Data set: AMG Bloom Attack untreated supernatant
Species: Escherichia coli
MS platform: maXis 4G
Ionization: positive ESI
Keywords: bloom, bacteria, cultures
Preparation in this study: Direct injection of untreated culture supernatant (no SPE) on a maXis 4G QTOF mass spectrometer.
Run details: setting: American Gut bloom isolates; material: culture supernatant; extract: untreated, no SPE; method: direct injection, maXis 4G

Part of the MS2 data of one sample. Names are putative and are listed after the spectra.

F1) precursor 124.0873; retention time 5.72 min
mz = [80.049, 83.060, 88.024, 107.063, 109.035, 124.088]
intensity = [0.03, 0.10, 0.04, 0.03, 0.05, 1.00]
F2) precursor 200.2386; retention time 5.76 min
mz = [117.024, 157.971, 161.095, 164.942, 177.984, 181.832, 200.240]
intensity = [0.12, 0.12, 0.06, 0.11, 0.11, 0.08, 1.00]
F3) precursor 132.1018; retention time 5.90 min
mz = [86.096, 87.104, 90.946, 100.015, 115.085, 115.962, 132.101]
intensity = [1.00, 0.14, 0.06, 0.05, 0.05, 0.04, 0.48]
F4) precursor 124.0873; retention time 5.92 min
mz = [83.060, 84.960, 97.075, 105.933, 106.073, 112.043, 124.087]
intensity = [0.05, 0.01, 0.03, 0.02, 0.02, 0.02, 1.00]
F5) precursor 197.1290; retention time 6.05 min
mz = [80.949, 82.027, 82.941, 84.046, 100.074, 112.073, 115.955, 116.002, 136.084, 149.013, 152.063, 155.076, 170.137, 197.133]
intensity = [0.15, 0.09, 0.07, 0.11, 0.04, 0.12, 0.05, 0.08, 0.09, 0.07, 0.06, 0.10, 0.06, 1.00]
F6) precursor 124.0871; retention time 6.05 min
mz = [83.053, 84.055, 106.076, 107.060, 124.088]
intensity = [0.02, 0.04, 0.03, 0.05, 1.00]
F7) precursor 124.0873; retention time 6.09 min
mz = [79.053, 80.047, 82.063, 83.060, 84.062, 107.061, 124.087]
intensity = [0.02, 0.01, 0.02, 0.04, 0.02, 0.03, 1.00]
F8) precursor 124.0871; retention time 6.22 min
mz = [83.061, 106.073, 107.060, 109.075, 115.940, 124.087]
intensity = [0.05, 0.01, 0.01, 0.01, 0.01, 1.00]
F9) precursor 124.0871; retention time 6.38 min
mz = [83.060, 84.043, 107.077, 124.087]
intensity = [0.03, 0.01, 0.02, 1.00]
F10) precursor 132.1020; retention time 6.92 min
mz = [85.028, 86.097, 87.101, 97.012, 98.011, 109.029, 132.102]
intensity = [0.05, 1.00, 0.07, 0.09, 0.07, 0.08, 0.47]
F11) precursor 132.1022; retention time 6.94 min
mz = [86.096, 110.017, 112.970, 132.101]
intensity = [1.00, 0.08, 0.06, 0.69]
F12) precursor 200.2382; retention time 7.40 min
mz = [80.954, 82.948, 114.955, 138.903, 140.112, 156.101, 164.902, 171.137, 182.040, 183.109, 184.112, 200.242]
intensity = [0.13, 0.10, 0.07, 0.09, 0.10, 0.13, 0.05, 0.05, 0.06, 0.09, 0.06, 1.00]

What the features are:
F1 (124.0873): Composition C6H10N3+; not identified further.
F2 (200.2386): No confident match or formula.
F3 (132.1018): Likely formula C6H13NO2 ([M+H]+, ion C6H14NO2+). Class: Carboxylic acids and derivatives.
Candidates for C6H13NO2 [M+H]+, with the chance of each: Leucine, CC(C)CC(N)C(=O)O: 0.30; Isoleucine, CCC(C)C(N)C(=O)O: 0.09; none of these: 0.61
F4 (124.0873): Composition C6H10N3+; not identified further. Estimated probability 1.00.
F5 (197.1290): No confident match or formula.
F6 (124.0871): Likely formula C6H9N3 ([M+H]+, ion C6H10N3+).
Candidates for C6H9N3 [M+H]+, with the chance of each: benzene-1,3,5-triamine, Nc1cc(N)cc(N)c1: 0.35; benzene-1,2,4-triamine, Nc1ccc(N)c(N)c1: 0.14; none of these: 0.51
F7 (124.0873): Composition C6H10N3+; not identified further. Estimated probability 1.00.
F8 (124.0871): Composition C6H10N3+; not identified further. Estimated probability 1.00.
F9 (124.0871): Composition C6H10N3+; not identified further.
F10 (132.1020): Likely formula C6H13NO2 ([M+H]+, ion C6H14NO2+). Estimated probability 0.96.
Candidates for C6H13NO2 [M+H]+, with the chance of each: Leucine, CC(C)CC(N)C(=O)O: 0.22; Isoleucine, CCC(C)C(N)C(=O)O: 0.09; none of these: 0.69
F11 (132.1022): Likely formula C6H13NO2 ([M+H]+, ion C6H14NO2+). Class: Carboxylic acids and derivatives. Estimated probability 0.92.
Candidates for C6H13NO2 [M+H]+, with the chance of each: Leucine, CC(C)CC(N)C(=O)O: 0.34; none of these: 0.66
F12 (200.2382): Unknown.
